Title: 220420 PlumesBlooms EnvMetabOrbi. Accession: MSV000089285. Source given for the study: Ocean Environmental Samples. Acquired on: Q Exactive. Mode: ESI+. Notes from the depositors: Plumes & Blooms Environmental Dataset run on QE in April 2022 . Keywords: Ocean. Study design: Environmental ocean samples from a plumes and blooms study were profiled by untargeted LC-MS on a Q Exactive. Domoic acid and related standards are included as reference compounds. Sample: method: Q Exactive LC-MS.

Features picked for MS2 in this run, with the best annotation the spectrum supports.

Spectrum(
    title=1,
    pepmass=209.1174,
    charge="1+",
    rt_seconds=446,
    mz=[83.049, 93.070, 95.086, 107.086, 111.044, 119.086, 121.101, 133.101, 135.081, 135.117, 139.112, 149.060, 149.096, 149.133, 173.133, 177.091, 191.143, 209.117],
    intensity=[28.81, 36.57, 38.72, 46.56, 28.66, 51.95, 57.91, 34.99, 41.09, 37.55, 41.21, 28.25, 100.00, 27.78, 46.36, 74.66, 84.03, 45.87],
    annotation=["C5H7O+", "C7H9+", "C7H11+", "C8H11+", "C6H7O2+ loss of C6H10O", "C9H11+ loss of C3H6O3", "C9H13+ loss of C3H4O3", "C10H13+ loss of C2H4O3", "C9H11O+ loss of C3H6O2", "C10H15+ loss of C2H2O3", "C9H15O+ loss of C3H2O2", "C9H9O2+ loss of C3H8O", "C10H13O+ loss of C2H4O2", "", "", "C11H13O2+ loss of CH4O", "", "precursor"]
)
Composition C12H17O3+; not identified further. Confidence 1.00.

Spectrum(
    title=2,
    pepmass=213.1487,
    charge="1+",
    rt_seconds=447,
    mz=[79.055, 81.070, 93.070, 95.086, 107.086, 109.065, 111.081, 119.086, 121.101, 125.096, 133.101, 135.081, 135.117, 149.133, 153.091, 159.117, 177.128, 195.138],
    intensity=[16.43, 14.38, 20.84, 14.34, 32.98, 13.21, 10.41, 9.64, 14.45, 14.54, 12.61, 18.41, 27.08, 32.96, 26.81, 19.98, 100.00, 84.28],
    annotation=["C6H7+", "C6H9+", "C7H9+", "C7H11+", "C8H11+", "C7H9O+", "C7H11O+", "C9H11+ loss of C3H10O3", "C9H13+ loss of C3H8O3", "C8H13O+ loss of C4H8O2", "C10H13+ loss of C2H8O3", "C9H11O+ loss of C3H10O2", "C10H15+ loss of C2H6O3", "C11H17+ loss of CH2O2 + H2O", "C9H13O2+ loss of C3H8O", "C12H15+ loss of 3 H2O", "C12H17O+ loss of 2 H2O", "C12H19O2+ loss of H2O"]
)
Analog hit: Loliolide | CC1(C)CC(O)CC2(C)OC(=O)C=C12 | [M+H]+ | delta +16.0313 | +CH4. That gives C12H20O3 ([M+H]+). The formula is firmer than the structure.

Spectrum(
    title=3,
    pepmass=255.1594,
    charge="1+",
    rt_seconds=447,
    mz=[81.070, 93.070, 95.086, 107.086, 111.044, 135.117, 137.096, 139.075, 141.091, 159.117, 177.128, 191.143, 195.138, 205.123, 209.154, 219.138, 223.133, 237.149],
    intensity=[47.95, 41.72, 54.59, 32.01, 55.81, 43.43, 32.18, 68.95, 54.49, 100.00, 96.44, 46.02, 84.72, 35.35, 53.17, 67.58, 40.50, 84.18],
    annotation=["C6H9+", "C7H9+", "C7H11+", "C8H11+", "C6H7O2+", "C10H15+", "C9H13O+", "C8H11O2+", "C8H13O2+", "C12H15+ loss of C2H8O4", "C12H17O+ loss of C2H6O3", "C13H19O+ loss of CH2O2 + H2O", "C12H19O2+ loss of C2H4O2", "C13H17O2+ loss of CH6O2", "C13H21O2+ loss of CH2O2", "C14H19O2+ loss of 2 H2O", "C13H19O3+ loss of CH4O", "C14H21O3+ loss of H2O"]
)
Composition C14H23O4+; not identified further. Confidence 1.00.

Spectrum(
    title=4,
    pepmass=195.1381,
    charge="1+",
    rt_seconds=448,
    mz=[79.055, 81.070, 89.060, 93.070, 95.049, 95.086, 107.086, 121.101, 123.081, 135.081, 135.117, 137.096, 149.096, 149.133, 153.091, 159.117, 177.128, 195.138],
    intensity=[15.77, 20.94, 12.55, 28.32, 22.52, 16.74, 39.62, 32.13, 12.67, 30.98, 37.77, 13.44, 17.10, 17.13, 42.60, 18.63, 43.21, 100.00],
    annotation=["C6H7+", "C6H9+", "", "C7H9+", "C6H7O+", "C7H11+", "C8H11+ loss of C4H8O2", "C9H13+ loss of C3H6O2", "C8H11O+ loss of C4H8O", "C9H11O+ loss of C3H8O", "C10H15+ loss of C2H4O2", "C9H13O+ loss of C3H6O", "C10H13O+ loss of C2H6O", "C11H17+ loss of CH2O2", "C9H13O2+ loss of C3H6", "C12H15+ loss of 2 H2O", "C12H17O+ loss of H2O", "precursor"]
)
Composition C12H19O2+; not identified further. Confidence 1.00.

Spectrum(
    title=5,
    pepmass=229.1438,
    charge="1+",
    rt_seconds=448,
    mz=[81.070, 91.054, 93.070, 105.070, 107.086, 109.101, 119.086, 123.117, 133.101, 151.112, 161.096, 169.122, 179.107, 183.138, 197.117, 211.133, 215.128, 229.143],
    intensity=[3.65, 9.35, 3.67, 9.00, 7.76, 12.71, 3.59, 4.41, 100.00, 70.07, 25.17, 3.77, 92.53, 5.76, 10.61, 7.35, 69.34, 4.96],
    annotation=["", "C7H7+", "", "C8H9+", "C8H11+", "C8H13+", "", "C9H15+", "C10H13+ loss of C2H8O4", "C10H15O+ loss of C2H6O3", "C11H13O+ loss of CH8O3", "", "C11H15O2+ loss of CH6O2", "C11H19O2+ loss of CH2O2", "C11H17O3+ loss of CH4O", "C12H19O3+ loss of H2O", "C11H19O4+ loss of CH2", "precursor"]
)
C12H21O4+; most likely C12H20O4 as [M+H]+. No structure assigned. Confidence 0.99.

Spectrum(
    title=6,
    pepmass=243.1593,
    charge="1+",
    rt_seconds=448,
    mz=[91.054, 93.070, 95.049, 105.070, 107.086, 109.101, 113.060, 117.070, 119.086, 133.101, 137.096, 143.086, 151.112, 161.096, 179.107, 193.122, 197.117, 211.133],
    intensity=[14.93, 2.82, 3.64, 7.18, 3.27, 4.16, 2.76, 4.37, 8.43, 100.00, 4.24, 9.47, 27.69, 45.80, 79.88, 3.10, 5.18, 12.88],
    annotation=["C7H7+", "", "", "C8H9+", "", "C8H13+", "", "C9H9+", "C9H11+", "C10H13+", "C9H13O+", "C11H11+", "C10H15O+ loss of C3H8O3", "C11H13O+ loss of C2H10O3", "C11H15O2+ loss of C2H8O2", "", "C11H17O3+ loss of C2H6O", "C12H19O3+ loss of CH4O"]
)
C13H23O4+; most likely C13H22O4 as [M+H]+. No structure assigned. Confidence 0.96.
Structure candidates for C13H22O4 [M+H]+, most likely first: dimethyl undec-3-enedioate, COC(=O)CC=CCCCCCCC(=O)OC: 14%; dimethyl 5-methylidenedecanedioate, C=C(CCCCC(=O)OC)CCCC(=O)OC: 5%; something else: 81%

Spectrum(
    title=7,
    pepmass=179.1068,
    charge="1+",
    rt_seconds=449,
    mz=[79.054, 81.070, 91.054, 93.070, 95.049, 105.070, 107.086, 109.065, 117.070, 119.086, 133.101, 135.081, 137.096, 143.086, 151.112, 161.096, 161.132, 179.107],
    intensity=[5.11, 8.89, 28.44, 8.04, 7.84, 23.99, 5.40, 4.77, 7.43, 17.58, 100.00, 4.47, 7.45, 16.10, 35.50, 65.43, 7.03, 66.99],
    annotation=["C6H7+", "C6H9+ loss of C5H6O2", "C7H7+ loss of C4H8O2", "C7H9+ loss of C4H6O2", "C6H7O+ loss of C5H8O", "C8H9+ loss of C3H6O2", "C8H11+ loss of C3H4O2", "C7H9O+ loss of C4H6O", "C9H9+ loss of C2H6O2", "C9H11+ loss of C2H4O2", "C10H13+ loss of CH2O2", "C9H11O+ loss of C2H4O", "C9H13O+ loss of C2H2O", "C11H11+ loss of 2 H2O", "C10H15O+ loss of CO", "C11H13O+ loss of H2O", "", "precursor"]
)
Composition C11H15O2+; not identified further. Confidence 1.00.

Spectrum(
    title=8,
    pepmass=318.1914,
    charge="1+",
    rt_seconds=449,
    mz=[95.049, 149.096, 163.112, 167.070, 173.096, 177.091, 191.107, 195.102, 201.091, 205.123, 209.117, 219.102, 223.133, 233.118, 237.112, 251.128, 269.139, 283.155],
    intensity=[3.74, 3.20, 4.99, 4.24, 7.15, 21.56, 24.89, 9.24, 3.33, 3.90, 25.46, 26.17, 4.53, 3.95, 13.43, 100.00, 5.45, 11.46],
    annotation=["", "", "C11H15O+", "C9H11O3+", "C12H13O+", "", "C12H15O2+", "", "", "", "C12H17O3+", "C13H15O3+ loss of C2H13NO3", "C13H19O3+ loss of C2H9NO3", "", "C13H17O4+ loss of C2H11NO2", "C14H19O4+ loss of CH9NO2", "C14H21O5+ loss of CH7NO", "C15H23O5+ loss of H2O + NH3"]
)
C15H28NO6+; most likely C15H24O6 as [M+NH4]+. No structure assigned. Confidence 0.99.

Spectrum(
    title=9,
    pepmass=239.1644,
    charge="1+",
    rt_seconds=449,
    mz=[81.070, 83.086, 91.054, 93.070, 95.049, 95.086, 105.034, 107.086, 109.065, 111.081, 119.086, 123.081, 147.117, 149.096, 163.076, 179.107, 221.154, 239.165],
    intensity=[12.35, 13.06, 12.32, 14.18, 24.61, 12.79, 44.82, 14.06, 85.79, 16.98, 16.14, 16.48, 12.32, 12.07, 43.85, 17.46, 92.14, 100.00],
    annotation=["C6H9+", "C6H11+", "C7H7+", "C7H9+", "C6H7O+", "C7H11+", "C7H5O+", "C8H11+", "C7H9O+", "C7H11O+", "C9H11+", "C8H11O+", "C11H15+ loss of C3H8O3", "C10H13O+ loss of C4H10O2", "", "C11H15O2+ loss of C3H8O", "C14H21O2+ loss of H2O", "precursor"]
)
Composition C14H23O3+; not identified further. Confidence 1.00.

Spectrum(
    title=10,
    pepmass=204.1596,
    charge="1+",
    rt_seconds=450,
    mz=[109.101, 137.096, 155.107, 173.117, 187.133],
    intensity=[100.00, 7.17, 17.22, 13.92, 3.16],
    annotation=["C8H13+ loss of C2H9NO3", "C9H13O+ loss of CH9NO2", "C9H15O2+ loss of CH7NO", "C9H17O3+ loss of CH5N", ""]
)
Composition C10H22NO3+; not identified further. Confidence 1.00.

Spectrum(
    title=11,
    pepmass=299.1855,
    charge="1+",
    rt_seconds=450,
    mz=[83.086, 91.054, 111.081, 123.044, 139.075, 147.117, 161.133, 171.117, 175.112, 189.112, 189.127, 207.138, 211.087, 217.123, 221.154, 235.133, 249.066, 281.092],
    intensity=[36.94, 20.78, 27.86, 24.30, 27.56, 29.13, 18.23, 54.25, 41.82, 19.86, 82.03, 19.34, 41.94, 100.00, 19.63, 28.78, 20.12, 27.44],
    annotation=["C6H11+", "C7H7+", "C7H11O+", "C7H7O2+", "C8H11O2+", "C11H15+", "C12H17+", "C13H15+", "", "C9H17O4+", "C13H17O+", "C13H19O2+ loss of C3H8O3", "", "C14H17O2+ loss of C2H10O3", "C14H21O2+ loss of C2H6O3", "C14H19O3+ loss of C2H8O2", "", ""]
)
C16H27O5+; most likely C16H26O5 as [M+H]+. No structure assigned. Confidence 0.95.

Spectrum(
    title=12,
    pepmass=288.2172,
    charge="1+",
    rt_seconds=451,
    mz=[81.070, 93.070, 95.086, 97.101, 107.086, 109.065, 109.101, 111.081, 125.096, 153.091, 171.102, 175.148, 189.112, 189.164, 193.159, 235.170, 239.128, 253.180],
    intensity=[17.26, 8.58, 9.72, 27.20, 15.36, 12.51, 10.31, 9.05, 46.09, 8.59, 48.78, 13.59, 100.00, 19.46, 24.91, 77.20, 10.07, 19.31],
    annotation=["C6H9+", "C7H9+", "C7H11+", "C7H13+", "C8H11+", "C7H9O+", "C8H13+", "C7H11O+", "C8H13O+", "C9H13O2+", "C9H15O3+", "C13H19+", "C9H17O4+ loss of C6H13N", "C14H21+ loss of CH9NO4", "C13H21O+ loss of C2H9NO3", "C15H23O2+ loss of 2 H2O + NH3", "", "C15H25O3+ loss of H2O + NH3"]
)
Composition C15H30NO4+; not identified further. Confidence 1.00.

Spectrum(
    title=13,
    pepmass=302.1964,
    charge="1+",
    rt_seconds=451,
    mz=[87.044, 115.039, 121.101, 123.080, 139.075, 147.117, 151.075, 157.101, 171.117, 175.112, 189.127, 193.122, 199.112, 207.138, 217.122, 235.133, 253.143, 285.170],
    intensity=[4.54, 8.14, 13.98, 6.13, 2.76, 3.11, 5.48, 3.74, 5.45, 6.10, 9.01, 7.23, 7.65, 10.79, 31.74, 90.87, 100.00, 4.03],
    annotation=["C4H7O2+", "C5H7O3+", "C9H13+", "C8H11O+", "", "", "C9H11O2+", "", "C13H15+", "C12H15O+", "C13H17O+", "C12H17O2+", "C14H15O+", "C13H19O2+ loss of C2H9NO3", "C14H17O2+ loss of CH11NO3", "C14H19O3+ loss of CH9NO2", "C14H21O4+ loss of CH7NO", "C15H25O5+ loss of NH3"]
)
Composition C15H28NO5+; not identified further. Confidence 1.00.

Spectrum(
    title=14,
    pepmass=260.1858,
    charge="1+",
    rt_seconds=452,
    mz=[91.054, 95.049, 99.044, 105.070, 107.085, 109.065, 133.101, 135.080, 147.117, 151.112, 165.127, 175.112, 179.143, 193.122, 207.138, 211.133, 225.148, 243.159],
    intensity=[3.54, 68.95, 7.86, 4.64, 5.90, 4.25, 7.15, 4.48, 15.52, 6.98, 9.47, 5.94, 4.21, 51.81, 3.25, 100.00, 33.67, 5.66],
    annotation=["", "C6H7O+", "C5H7O2+", "C8H9+", "C8H11+", "C7H9O+", "C10H13+", "C9H11O+", "C11H15+", "C10H15O+", "C11H17O+ loss of C2H9NO3", "C12H15O+ loss of CH11NO3", "C12H19O+ loss of CH7NO3", "C12H17O2+ loss of CH9NO2", "", "C12H19O3+ loss of CH7NO", "C13H21O3+ loss of H2O + NH3", "C13H23O4+ loss of NH3"]
)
Composition C13H26NO4+; not identified further. Confidence 1.00.

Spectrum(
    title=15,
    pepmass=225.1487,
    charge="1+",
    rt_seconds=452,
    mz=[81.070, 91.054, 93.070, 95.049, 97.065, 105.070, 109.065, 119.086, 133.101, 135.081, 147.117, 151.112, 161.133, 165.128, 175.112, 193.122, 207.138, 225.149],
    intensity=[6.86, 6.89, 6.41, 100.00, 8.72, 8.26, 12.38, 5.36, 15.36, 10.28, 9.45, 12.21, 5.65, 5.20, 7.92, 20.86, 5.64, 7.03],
    annotation=["C6H9+", "C7H7+", "C7H9+", "C6H7O+", "C6H9O+", "C8H9+", "C7H9O+", "C9H11+", "C10H13+ loss of C3H8O3", "C9H11O+ loss of C4H10O2", "C11H15+ loss of C2H6O3", "C10H15O+ loss of C3H6O2", "C12H17+ loss of CH2O2 + H2O", "C11H17O+ loss of C2H4O2", "C12H15O+ loss of CH6O2", "C12H17O2+ loss of CH4O", "C13H19O2+ loss of H2O", "precursor"]
)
Composition C13H21O3+; not identified further. Confidence 1.00.

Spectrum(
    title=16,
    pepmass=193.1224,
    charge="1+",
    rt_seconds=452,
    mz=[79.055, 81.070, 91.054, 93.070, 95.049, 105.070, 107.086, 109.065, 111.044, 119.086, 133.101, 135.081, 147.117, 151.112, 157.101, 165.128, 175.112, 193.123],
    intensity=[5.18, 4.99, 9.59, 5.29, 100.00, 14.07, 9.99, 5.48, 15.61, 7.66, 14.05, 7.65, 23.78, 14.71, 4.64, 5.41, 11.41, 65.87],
    annotation=["C6H7+", "C6H9+", "C7H7+", "C7H9+", "C6H7O+ loss of C6H10O", "C8H9+ loss of C4H8O2", "C8H11+ loss of C4H6O2", "C7H9O+ loss of C5H8O", "C6H7O2+ loss of C6H10", "C9H11+ loss of C3H6O2", "C10H13+ loss of C2H4O2", "C9H11O+ loss of C3H6O", "C11H15+ loss of CH2O2", "C10H15O+ loss of C2H2O", "C12H13+ loss of 2 H2O", "C11H17O+ loss of CO", "C12H15O+ loss of H2O", "precursor"]
)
Composition C12H17O2+; not identified further. Confidence 1.00. May be an in-source fragment of 14.

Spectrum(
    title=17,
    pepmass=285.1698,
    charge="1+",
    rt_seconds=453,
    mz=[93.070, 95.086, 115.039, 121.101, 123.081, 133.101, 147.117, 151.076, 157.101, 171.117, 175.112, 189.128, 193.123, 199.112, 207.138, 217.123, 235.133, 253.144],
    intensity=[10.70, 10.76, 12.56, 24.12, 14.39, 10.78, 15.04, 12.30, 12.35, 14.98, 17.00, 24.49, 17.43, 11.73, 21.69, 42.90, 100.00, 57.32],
    annotation=["C7H9+", "C7H11+", "C5H7O3+", "C9H13+", "C8H11O+", "C10H13+", "C11H15+", "C9H11O2+", "C12H13+", "C13H15+", "C12H15O+", "C13H17O+ loss of C2H8O4", "C12H17O2+ loss of C3H8O3", "C14H15O+ loss of CH10O4", "C13H19O2+ loss of C2H6O3", "C14H17O2+ loss of CH8O3", "C14H19O3+ loss of CH6O2", "C14H21O4+ loss of CH4O"]
)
C15H25O5+; most likely C15H24O5 as [M+H]+. No structure assigned. Confidence 0.96.

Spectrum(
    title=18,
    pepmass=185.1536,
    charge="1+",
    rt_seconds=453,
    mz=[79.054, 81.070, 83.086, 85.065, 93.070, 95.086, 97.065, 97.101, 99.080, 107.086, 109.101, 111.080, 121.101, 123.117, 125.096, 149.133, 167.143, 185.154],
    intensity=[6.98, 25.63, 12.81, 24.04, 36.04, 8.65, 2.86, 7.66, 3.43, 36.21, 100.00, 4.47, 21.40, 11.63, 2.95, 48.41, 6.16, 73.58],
    annotation=["C6H7+", "C6H9+", "C6H11+", "C5H9O+", "C7H9+ loss of C4H12O2", "C7H11+ loss of C4H10O2", "", "C7H13+ loss of C4H8O2", "", "C8H11+ loss of C3H10O2", "C8H13+ loss of C3H8O2", "C7H11O+ loss of C4H10O", "C9H13+ loss of C2H8O2", "C9H15+ loss of C2H6O2", "", "C11H17+ loss of 2 H2O", "C11H19O+ loss of H2O", "precursor"]
)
Composition C11H21O2+; not identified further. Confidence 1.00.

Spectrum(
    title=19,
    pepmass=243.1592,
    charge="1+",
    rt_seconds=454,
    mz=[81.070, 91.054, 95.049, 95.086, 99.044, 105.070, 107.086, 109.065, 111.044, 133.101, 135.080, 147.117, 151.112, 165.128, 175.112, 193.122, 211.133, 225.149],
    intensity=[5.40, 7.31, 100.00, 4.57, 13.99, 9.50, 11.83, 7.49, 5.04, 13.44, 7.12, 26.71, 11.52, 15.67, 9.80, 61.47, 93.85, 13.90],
    annotation=["C6H9+", "C7H7+", "C6H7O+", "C7H11+", "C5H7O2+", "C8H9+", "C8H11+", "C7H9O+", "C6H7O2+", "C10H13+", "", "C11H15+ loss of C2H8O4", "C10H15O+ loss of C3H8O3", "C11H17O+ loss of C2H6O3", "C12H15O+ loss of CH8O3", "C12H17O2+ loss of CH6O2", "C12H19O3+ loss of CH4O", "C13H21O3+ loss of H2O"]
)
Composition C13H23O4+; not identified further. Confidence 1.00.

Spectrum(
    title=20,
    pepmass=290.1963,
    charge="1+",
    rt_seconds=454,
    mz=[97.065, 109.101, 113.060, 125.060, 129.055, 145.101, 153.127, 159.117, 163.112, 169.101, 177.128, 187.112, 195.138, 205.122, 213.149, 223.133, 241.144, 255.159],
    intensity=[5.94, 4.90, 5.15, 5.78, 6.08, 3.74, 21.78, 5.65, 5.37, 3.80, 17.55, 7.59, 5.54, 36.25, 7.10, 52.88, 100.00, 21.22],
    annotation=["C6H9O+", "C8H13+", "C6H9O2+", "C7H9O2+", "C6H9O3+", "", "C10H17O+", "C12H15+", "C11H15O+", "", "C12H17O+", "C13H15O+", "C12H19O2+ loss of C2H9NO3", "C13H17O2+ loss of CH11NO3", "C12H21O3+ loss of C2H7NO2", "C13H19O3+ loss of CH9NO2", "C13H21O4+ loss of CH7NO", "C14H23O4+ loss of H2O + NH3"]
)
Composition C14H28NO5+; not identified further. Confidence 1.00.

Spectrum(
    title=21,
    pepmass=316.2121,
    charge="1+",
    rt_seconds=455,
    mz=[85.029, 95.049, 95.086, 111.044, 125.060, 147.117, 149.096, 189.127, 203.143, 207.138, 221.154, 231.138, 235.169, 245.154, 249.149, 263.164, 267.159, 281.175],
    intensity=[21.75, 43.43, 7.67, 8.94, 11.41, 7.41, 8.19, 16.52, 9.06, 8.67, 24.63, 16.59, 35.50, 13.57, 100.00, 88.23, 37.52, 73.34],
    annotation=["C4H5O2+", "C6H7O+", "C7H11+", "C6H7O2+", "C7H9O2+", "C11H15+", "C10H13O+", "C13H17O+", "C14H19O+", "C13H19O2+", "C14H21O2+ loss of C2H9NO3", "C15H19O2+ loss of CH11NO3", "C15H23O2+ loss of CH7NO3", "C16H21O2+ loss of H9NO3", "C15H21O3+ loss of CH9NO2", "C16H23O3+ loss of 2 H2O + NH3", "C15H23O4+ loss of CH7NO", "C16H25O4+ loss of H2O + NH3"]
)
Composition C16H30NO5+; not identified further. Confidence 1.00.

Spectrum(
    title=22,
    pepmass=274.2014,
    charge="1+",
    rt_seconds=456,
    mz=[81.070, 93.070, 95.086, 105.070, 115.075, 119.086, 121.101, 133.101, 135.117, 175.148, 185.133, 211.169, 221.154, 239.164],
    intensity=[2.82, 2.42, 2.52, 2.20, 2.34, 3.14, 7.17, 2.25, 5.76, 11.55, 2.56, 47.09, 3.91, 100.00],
    annotation=["", "", "", "", "", "", "C9H13+", "", "C10H15+", "C13H19+ loss of CH9NO4", "", "C13H23O2+ loss of CH5NO2", "", "C14H23O3+ loss of H2O + NH3"]
)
Composition C14H28NO4+; not identified further. Class: Fatty Acyls. Confidence 1.00.

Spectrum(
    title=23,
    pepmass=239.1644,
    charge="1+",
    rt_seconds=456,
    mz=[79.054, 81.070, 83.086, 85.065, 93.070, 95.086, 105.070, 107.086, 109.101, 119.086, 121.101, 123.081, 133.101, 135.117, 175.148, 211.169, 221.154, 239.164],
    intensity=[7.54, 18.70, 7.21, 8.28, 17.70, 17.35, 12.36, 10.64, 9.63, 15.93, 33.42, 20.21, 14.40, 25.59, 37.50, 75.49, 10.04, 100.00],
    annotation=["C6H7+", "C6H9+", "C6H11+", "C5H9O+", "C7H9+", "C7H11+", "C8H9+", "C8H11+", "C8H13+", "C9H11+", "C9H13+", "C8H11O+", "C10H13+", "C10H15+", "C13H19+ loss of CH2O2 + H2O", "C13H23O2+ loss of CO", "C14H21O2+ loss of H2O", "precursor"]
)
Composition C14H23O3+; not identified further. Confidence 0.99.

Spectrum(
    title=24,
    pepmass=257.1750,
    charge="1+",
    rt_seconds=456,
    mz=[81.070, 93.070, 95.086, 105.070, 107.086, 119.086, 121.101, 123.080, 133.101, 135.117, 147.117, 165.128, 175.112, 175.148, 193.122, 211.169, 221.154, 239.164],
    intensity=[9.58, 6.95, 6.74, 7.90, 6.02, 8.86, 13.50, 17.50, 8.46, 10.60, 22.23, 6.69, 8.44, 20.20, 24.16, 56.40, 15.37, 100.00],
    annotation=["C6H9+", "C7H9+", "C7H11+", "C8H9+", "C8H11+", "C9H11+", "C9H13+", "C8H11O+", "C10H13+", "C10H15+", "C11H15+", "C11H17O+ loss of C3H8O3", "C12H15O+ loss of C2H10O3", "C13H19+ loss of CH6O4", "C12H17O2+ loss of C2H8O2", "C13H23O2+ loss of CH2O2", "C14H21O2+ loss of 2 H2O", "C14H23O3+ loss of H2O"]
)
Composition C14H25O4+; not identified further. Confidence 1.00.

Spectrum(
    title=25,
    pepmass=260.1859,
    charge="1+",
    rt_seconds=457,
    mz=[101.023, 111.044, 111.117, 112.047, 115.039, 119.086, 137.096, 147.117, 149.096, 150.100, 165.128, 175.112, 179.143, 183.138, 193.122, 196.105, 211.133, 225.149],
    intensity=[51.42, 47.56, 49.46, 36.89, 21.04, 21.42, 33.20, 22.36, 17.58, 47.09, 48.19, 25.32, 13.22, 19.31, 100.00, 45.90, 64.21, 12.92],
    annotation=["C4H5O3+", "C6H7O2+", "C8H15+", "", "C5H7O3+", "C9H11+", "C9H13O+", "C11H15+", "C10H13O+", "", "C11H17O+ loss of C2H9NO3", "C12H15O+ loss of CH11NO3", "C12H19O+ loss of CH7NO3", "C11H19O2+ loss of C2H7NO2", "C12H17O2+ loss of CH9NO2", "", "C12H19O3+ loss of CH7NO", "C13H21O3+ loss of H2O + NH3"]
)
C13H26NO4+; most likely C13H22O4 as [M+NH4]+. No structure assigned. Confidence 0.93.

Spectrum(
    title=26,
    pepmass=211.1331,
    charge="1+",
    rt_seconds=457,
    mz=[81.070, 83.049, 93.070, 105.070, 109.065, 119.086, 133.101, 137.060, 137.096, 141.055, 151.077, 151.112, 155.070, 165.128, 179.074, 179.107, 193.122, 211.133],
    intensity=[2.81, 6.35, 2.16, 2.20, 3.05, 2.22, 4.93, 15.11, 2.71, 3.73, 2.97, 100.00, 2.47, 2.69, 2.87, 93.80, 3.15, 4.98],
    annotation=["", "C5H7O+", "", "", "", "", "C10H13+ loss of C2H6O3", "C8H9O2+ loss of C4H10O", "", "", "", "C10H15O+ loss of C2H4O2", "", "", "", "C11H15O2+ loss of CH4O", "", "precursor"]
)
Composition C12H19O3+; not identified further. Confidence 1.00.

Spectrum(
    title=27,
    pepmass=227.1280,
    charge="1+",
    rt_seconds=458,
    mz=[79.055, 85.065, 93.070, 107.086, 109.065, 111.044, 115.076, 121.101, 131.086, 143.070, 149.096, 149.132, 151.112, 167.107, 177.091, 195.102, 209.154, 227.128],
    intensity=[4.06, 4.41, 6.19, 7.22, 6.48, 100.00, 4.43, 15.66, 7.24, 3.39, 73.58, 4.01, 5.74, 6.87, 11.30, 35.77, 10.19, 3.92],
    annotation=["C6H7+", "C5H9O+", "C7H9+", "C8H11+", "C7H9O+", "C6H7O2+", "C6H11O2+", "C9H13+", "C10H11+ loss of C2H8O4", "", "C10H13O+ loss of C2H6O3", "C11H17+ loss of CH2O4", "C10H15O+ loss of C2H4O3", "C10H15O2+ loss of C2H4O2", "C11H13O2+ loss of CH6O2", "C11H15O3+ loss of CH4O", "", "precursor"]
)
Composition C12H19O4+; not identified further. Confidence 1.00.

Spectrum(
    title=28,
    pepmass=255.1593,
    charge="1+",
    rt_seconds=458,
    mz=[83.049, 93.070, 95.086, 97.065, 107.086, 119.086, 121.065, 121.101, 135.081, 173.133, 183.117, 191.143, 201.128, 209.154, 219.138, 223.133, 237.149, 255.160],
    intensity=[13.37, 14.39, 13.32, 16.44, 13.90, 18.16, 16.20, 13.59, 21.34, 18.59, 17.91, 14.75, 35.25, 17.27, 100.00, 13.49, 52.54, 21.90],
    annotation=["C5H7O+", "C7H9+", "C7H11+", "C6H9O+", "C8H11+", "C9H11+", "C8H9O+", "C9H13+", "C9H11O+", "C13H17+ loss of CH6O4", "C14H15+ loss of H8O4", "C13H19O+ loss of CH2O2 + H2O", "C14H17O+ loss of 3 H2O", "C13H21O2+ loss of CH2O2", "C14H19O2+ loss of 2 H2O", "C13H19O3+ loss of CH4O", "C14H21O3+ loss of H2O", "precursor"]
)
C14H23O4+; most likely C14H22O4 as [M+H]+. No structure assigned. Confidence 0.85.

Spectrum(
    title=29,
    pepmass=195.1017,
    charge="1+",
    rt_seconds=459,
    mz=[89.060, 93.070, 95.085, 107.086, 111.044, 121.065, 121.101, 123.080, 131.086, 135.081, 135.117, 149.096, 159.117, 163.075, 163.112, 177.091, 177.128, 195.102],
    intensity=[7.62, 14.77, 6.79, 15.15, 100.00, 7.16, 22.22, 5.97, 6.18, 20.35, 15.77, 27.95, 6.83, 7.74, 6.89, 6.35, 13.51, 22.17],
    annotation=["", "C7H9+", "C7H11+", "C8H11+ loss of C3H4O3", "C6H7O2+ loss of C5H8O", "C8H9O+ loss of C3H6O2", "C9H13+ loss of C2H2O3", "C8H11O+ loss of C3H4O2", "C10H11+ loss of CH2O2 + H2O", "C9H11O+ loss of C2H4O2", "", "C10H13O+ loss of CH2O2", "", "C10H11O2+ loss of CH4O", "", "C11H13O2+ loss of H2O", "", "precursor"]
)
Composition C11H15O3+; not identified further. Confidence 0.99.
